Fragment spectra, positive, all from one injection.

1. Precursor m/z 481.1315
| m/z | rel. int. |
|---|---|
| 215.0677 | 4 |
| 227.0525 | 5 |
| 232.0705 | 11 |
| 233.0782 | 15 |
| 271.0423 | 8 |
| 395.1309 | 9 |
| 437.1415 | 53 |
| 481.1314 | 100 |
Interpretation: Ion C20H26NaO12+, likely [M+Na]+ of C20H26O12; structure open. Class: Organooxygen compounds. RT 3.9 min.
Peak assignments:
- 215.0677 C11H12NaO3+
- 227.0525 C8H12NaO6+
- 232.0705 C11H13NaO4+•
- 233.0782 C11H14NaO4+
- 271.0423 C9H12NaO8+
- 395.1309 C17H24NaO9+ (loss of C3H2O3)
- 437.1415 C19H26NaO10+ (loss of CO2)
- 481.1314 C20H26NaO12+ precursor
Structure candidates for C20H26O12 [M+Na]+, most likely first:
- COc1cc(C=CCO)cc(OC)c1OC1OC(COC(=O)CC(=O)O)C(O)C(O)C1O (in silico): 20%
- other: 80%

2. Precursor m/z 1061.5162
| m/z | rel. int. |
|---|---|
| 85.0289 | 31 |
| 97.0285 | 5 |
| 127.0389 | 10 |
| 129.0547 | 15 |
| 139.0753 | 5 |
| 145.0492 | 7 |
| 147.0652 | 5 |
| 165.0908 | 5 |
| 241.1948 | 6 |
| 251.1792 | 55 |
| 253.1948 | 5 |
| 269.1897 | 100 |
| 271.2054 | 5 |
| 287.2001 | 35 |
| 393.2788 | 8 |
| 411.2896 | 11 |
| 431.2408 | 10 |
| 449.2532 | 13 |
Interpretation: Composition C51H81O23+; not identified further. Class: Steroids and steroid derivatives. RT 4.2 min.
Peak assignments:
- 85.0289 C4H5O2+
- 97.0285 C5H5O2+
- 139.0753 C8H11O2+
- 147.0652 C6H11O4+
- 165.0908 C10H13O2+
- 241.1948 C18H25+
- 253.1948 C19H25+
- 271.2054 C19H27O+
- 393.2788 C27H37O2+
- 411.2896 C27H39O3+
- 449.2532 C25H37O7+

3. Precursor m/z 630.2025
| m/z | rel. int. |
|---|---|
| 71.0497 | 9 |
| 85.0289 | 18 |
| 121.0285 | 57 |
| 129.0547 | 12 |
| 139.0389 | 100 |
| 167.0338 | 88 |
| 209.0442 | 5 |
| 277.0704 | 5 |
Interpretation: Ion C27H36NO16+, likely [M+NH4]+ of C27H32O16; structure open. RT 4.2 min.
Peak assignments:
- 71.0497 C4H7O+
- 85.0289 C4H5O2+
- 121.0285 C7H5O2+
- 139.0389 C7H7O3+
- 167.0338 C8H7O4+
- 209.0442 C10H9O5+
- 277.0704 C14H13O6+
Structure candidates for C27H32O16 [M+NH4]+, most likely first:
- CC1OC(OCC2OC(OC3=C(c4cc(O)c(O)c(O)c4)OC4C=C(O)C=C(O)C4=C3)C(O)C(O)C2O)C(O)C(O)C1O: 10%
- CC1OC(OCC2OC(OC3=C(c4ccc(O)c(O)c4)Oc4cc(O)cc(O)c4C3O)C(O)C(O)C2O)C(O)C(O)C1O: 7%
- other: 83%

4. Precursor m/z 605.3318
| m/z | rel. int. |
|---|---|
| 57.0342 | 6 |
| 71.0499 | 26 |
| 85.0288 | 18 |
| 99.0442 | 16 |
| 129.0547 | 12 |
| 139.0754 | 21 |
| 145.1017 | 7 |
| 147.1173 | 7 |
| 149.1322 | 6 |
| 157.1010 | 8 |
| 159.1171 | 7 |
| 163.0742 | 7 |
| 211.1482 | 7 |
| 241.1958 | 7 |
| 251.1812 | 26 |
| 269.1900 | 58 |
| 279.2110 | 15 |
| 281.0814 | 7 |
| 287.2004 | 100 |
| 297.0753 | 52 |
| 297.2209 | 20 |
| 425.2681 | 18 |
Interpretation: Composition C33H49O10+; not identified further. Class: Steroids and steroid derivatives. RT 4.2 min.
Peak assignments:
- 57.0342 C3H5O+
- 71.0499 C4H7O+
- 85.0288 C4H5O2+
- 99.0442 C5H7O2+
- 139.0754 C8H11O2+
- 145.1017 C11H13+
- 147.1173 C11H15+
- 149.1322 C11H17+
- 157.1010 C12H13+
- 159.1171 C12H15+
- 211.1482 C16H19+
- 241.1958 C18H25+
- 279.2110 C21H27+
- 281.0814 C17H13O4+
- 297.0753 C17H13O5+
- 297.2209 C21H29O+
- 425.2681 C27H37O4+ (loss of C6H12O6)

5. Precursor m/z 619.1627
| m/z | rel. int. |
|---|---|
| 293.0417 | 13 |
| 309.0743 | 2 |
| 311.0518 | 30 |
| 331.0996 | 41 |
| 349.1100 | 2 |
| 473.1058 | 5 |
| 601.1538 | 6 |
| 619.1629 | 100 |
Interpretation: Ion C27H32NaO15+, likely [M+Na]+ of C27H32O15; structure open. RT 4.0 min.
Peak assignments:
- 293.0417 C15H10NaO5+
- 309.0743 C16H14NaO5+
- 311.0518 C15H12NaO6+
- 331.0996 C12H20NaO9+
- 349.1100 C12H22NaO10+
- 473.1058 C21H22NaO11+ (loss of C6H10O4)
- 601.1538 C27H30NaO14+ (loss of H2O)
- 619.1629 C27H32NaO15+ precursor

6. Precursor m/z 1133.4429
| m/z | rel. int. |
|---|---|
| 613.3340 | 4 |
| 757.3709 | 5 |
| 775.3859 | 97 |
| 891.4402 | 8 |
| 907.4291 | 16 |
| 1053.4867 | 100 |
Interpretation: No annotation. RT 4.2 min.

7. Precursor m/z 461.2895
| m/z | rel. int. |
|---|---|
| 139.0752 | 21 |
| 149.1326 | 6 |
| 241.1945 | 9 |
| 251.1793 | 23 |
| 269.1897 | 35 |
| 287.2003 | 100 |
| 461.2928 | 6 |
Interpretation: Composition C27H41O6+; not identified further. Class: Steroids and steroid derivatives. RT 4.2 min.
Peak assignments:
- 139.0752 C8H11O2+
- 149.1326 C11H17+
- 241.1945 C18H25+
- 461.2928 C27H41O6+ precursor

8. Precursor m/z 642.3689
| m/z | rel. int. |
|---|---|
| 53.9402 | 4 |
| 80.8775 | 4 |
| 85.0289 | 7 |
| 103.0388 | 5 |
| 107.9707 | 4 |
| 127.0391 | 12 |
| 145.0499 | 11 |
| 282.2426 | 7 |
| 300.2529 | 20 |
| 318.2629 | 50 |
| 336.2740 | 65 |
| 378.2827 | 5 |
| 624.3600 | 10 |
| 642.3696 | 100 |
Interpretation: Best ion formula, uncertain: C29H56NO14+. RT 4.0 min.
Peak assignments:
- 85.0289 C4H5O2+
- 103.0388 C4H7O3+
- 282.2426 C17H32NO2+
- 300.2529 C17H34NO3+
- 318.2629 C17H36NO4+
- 336.2740 C17H38NO5+
- 624.3600 C29H54NO13+ (loss of H2O)
- 642.3696 C29H56NO14+ precursor

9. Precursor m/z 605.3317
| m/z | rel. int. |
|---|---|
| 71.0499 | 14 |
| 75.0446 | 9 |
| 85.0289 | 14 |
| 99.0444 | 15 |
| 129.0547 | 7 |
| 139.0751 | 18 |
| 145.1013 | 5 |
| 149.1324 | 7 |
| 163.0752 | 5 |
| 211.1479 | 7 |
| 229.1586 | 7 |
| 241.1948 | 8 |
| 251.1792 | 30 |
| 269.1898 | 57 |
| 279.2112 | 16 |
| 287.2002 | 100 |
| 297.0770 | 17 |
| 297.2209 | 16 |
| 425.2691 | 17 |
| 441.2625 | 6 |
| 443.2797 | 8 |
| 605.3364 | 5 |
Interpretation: Composition C33H49O10+; not identified further. Class: Steroids and steroid derivatives. RT 4.2 min.
Peak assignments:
- 71.0499 C4H7O+
- 75.0446 C3H7O2+
- 85.0289 C4H5O2+
- 99.0444 C5H7O2+
- 139.0751 C8H11O2+
- 145.1013 C11H13+
- 149.1324 C11H17+
- 163.0752 C10H11O2+
- 211.1479 C16H19+
- 229.1586 C16H21O+
- 241.1948 C18H25+
- 279.2112 C21H27+
- 297.2209 C21H29O+
- 425.2691 C27H37O4+ (loss of C6H12O6)
- 441.2625 C27H37O5+ (loss of C6H12O5)
- 443.2797 C27H39O5+ (loss of C6H10O5)
- 605.3364 C33H49O10+ precursor

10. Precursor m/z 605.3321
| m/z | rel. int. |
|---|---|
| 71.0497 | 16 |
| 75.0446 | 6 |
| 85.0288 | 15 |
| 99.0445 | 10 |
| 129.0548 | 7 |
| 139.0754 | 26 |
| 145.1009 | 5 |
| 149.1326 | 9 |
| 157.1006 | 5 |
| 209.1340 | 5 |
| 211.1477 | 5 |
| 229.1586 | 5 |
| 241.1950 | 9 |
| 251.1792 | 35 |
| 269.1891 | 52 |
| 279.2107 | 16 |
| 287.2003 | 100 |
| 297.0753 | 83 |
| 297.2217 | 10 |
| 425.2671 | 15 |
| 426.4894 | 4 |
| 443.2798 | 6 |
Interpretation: Composition C33H49O10+; not identified further. Class: Steroids and steroid derivatives. RT 4.3 min.
Peak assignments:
- 71.0497 C4H7O+
- 75.0446 C3H7O2+
- 85.0288 C4H5O2+
- 99.0445 C5H7O2+
- 139.0754 C8H11O2+
- 145.1009 C11H13+
- 149.1326 C11H17+
- 157.1006 C12H13+
- 211.1477 C16H19+
- 229.1586 C16H21O+
- 241.1950 C18H25+
- 279.2107 C21H27+
- 297.0753 C17H13O5+
- 297.2217 C21H29O+
- 443.2798 C27H39O5+ (loss of C6H10O5)

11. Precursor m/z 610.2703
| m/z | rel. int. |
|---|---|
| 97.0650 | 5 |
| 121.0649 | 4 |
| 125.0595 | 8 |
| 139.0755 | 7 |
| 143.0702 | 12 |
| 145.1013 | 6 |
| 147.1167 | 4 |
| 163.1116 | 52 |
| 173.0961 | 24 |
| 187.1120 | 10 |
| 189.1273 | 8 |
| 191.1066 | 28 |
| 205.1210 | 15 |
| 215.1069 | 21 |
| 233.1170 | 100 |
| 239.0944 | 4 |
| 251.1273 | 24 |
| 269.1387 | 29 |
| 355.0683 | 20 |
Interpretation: Ion C26H44NO15+, likely [M+NH4]+ of C26H40O15; structure open. RT 4.2 min.
Peak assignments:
- 97.0650 C6H9O+
- 121.0649 C8H9O+
- 125.0595 C7H9O2+
- 139.0755 C8H11O2+
- 143.0702 C7H11O3+
- 145.1013 C11H13+
- 147.1167 C11H15+
- 163.1116 C11H15O+
- 173.0961 C12H13O+
- 187.1120 C13H15O+
- 189.1273 C13H17O+
- 191.1066 C12H15O2+
- 215.1069 C14H15O2+
- 233.1170 C14H17O3+
- 251.1273 C14H19O4+
- 269.1387 C14H21O5+

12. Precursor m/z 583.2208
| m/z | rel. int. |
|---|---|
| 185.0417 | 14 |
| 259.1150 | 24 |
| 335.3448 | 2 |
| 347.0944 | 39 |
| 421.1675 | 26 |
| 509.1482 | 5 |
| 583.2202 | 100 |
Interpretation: Ion C22H40NaO16+, likely [M+Na]+ of C22H40O16; structure open. RT 3.9 min.
Peak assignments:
- 185.0417 C6H10NaO5+
- 259.1150 C10H20NaO6+
- 347.0944 C12H20NaO10+
- 421.1675 C16H30NaO11+ (loss of C6H10O5)
- 509.1482 C18H30NaO15+ (loss of C4H10O)
- 583.2202 C22H40NaO16+ precursor
Structure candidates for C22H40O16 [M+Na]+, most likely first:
- CCCCOC1OC(CO)C(O)C(O)C1OC1OC(CO)C(O)C(O)C1OC1OC(CO)C(O)C(O)C1O (in silico): 7%
- CCCCOC1OC(CO)C(OC2OC(CO)C(OC3OC(CO)C(O)C(O)C3O)C(O)C2O)C(O)C1O: 4%
- other: 89%

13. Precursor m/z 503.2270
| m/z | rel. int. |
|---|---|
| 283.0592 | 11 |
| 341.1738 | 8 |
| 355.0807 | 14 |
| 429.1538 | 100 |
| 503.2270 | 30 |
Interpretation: Not annotated. RT 4.0 min.

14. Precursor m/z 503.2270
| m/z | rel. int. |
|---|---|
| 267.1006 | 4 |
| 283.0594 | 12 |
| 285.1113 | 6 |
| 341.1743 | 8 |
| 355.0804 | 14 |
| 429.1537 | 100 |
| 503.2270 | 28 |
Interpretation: No annotation. RT 4.0 min.

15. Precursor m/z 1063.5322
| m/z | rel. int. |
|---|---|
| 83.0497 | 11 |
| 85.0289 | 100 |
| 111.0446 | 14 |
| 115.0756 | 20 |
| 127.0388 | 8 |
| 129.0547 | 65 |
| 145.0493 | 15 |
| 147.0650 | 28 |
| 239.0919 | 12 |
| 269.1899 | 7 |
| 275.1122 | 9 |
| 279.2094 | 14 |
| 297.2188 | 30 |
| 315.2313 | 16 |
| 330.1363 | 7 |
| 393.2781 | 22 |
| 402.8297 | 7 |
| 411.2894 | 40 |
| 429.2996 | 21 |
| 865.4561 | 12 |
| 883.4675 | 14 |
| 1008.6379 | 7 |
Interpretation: Composition C51H83O23+; not identified further. Class: Steroids and steroid derivatives. RT 4.0 min.
Peak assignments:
- 83.0497 C5H7O+
- 85.0289 C4H5O2+
- 111.0446 C6H7O2+
- 115.0756 C6H11O2+
- 147.0650 C6H11O4+
- 239.0919 C12H15O5+
- 275.1122 C12H19O7+
- 315.2313 C21H31O2+
- 393.2781 C27H37O2+
- 411.2894 C27H39O3+
- 429.2996 C27H41O4+
- 865.4561 C45H69O16+ (loss of C6H14O7)
- 883.4675 C45H71O17+ (loss of C6H12O6)

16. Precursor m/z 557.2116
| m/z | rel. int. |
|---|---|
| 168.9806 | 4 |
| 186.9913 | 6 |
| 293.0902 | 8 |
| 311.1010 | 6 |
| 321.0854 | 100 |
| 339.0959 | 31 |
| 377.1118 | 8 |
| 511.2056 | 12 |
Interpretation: Not annotated. RT 4.0 min.

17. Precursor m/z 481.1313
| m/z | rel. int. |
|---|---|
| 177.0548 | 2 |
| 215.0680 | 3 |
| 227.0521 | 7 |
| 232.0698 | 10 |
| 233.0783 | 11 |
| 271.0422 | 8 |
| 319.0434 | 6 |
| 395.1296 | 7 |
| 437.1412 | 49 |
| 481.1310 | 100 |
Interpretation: Ion C20H26NaO12+, likely [M+Na]+ of C20H26O12; structure open. RT 3.9 min.
Peak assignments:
- 177.0548 C10H9O3+
- 215.0680 C11H12NaO3+
- 227.0521 C8H12NaO6+
- 232.0698 C11H13NaO4+•
- 233.0783 C11H14NaO4+
- 271.0422 C9H12NaO8+
- 319.0434 C13H12NaO8+ (loss of C7H14O4)
- 437.1412 C19H26NaO10+ (loss of CO2)
- 481.1310 C20H26NaO12+ precursor
Structure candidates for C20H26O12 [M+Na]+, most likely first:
- COc1cc(C=CCO)cc(OC)c1OC1OC(COC(=O)CC(=O)O)C(O)C(O)C1O (in silico): 20%
- other: 80%

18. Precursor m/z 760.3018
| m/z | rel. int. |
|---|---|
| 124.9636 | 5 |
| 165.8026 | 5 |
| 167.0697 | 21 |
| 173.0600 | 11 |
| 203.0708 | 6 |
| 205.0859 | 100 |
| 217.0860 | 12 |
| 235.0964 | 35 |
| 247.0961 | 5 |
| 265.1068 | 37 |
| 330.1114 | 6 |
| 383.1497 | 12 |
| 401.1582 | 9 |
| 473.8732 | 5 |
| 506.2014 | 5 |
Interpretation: Level 2: Eleutheroside E | C34H46O18 | [M+NH4]+ | COc1cc(C2OCC3C(c4cc(OC)c(OC5OC(CO)C(O)C(O)C5O)c(OC)c4)OCC23)cc(OC)c1OC1OC(CO)C(O)C(O)C1O Stereochemistry is not determined. RT 4.0 min.
Peak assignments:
- 167.0697 C9H11O3+
- 173.0600 C11H9O2+
- 205.0859 C12H13O3+
- 217.0860 C13H13O3+
- 235.0964 C13H15O4+
- 247.0961 C14H15O4+
- 265.1068 C14H17O5+
- 383.1497 C22H23O6+

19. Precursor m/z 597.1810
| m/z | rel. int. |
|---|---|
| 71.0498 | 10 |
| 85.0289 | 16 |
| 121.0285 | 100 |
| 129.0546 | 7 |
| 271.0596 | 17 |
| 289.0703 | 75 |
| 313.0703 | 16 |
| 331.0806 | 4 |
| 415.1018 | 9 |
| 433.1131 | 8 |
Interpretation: Ion C27H33O15+, likely [M+H]+ of C27H32O15; structure open. RT 4.0 min.
Peak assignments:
- 71.0498 C4H7O+
- 85.0289 C4H5O2+
- 121.0285 C7H5O2+
- 271.0596 C15H11O5+
- 289.0703 C15H13O6+
- 313.0703 C17H13O6+
- 331.0806 C17H15O7+
- 415.1018 C21H19O9+ (loss of C6H14O6)
- 433.1131 C21H21O10+ (loss of C6H12O5)

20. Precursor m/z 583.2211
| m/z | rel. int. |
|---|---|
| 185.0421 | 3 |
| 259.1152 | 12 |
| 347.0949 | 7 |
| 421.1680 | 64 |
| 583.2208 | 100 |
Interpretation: Ion C22H40NaO16+, likely [M+Na]+ of C22H40O16; structure open. RT 3.9 min.
Peak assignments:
- 185.0421 C6H10NaO5+
- 259.1152 C10H20NaO6+
- 347.0949 C12H20NaO10+
- 421.1680 C16H30NaO11+ (loss of C6H10O5)
- 583.2208 C22H40NaO16+ precursor
Structure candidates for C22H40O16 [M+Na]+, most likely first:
- CCCCOC1OC(CO)C(O)C(O)C1OC1OC(CO)C(O)C(O)C1OC1OC(CO)C(O)C(O)C1O (in silico): 7%
- CCCCOC1OC(CO)C(OC2OC(CO)C(OC3OC(CO)C(O)C(O)C3O)C(O)C2O)C(O)C1O: 4%
- other: 89%

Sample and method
Organism: Arisaema triphyllum
Instrument: Orbitrap Fusion
Material: flower
Setting: botanical garden, adult live plants
Study: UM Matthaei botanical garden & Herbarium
Tags: Plant peptides
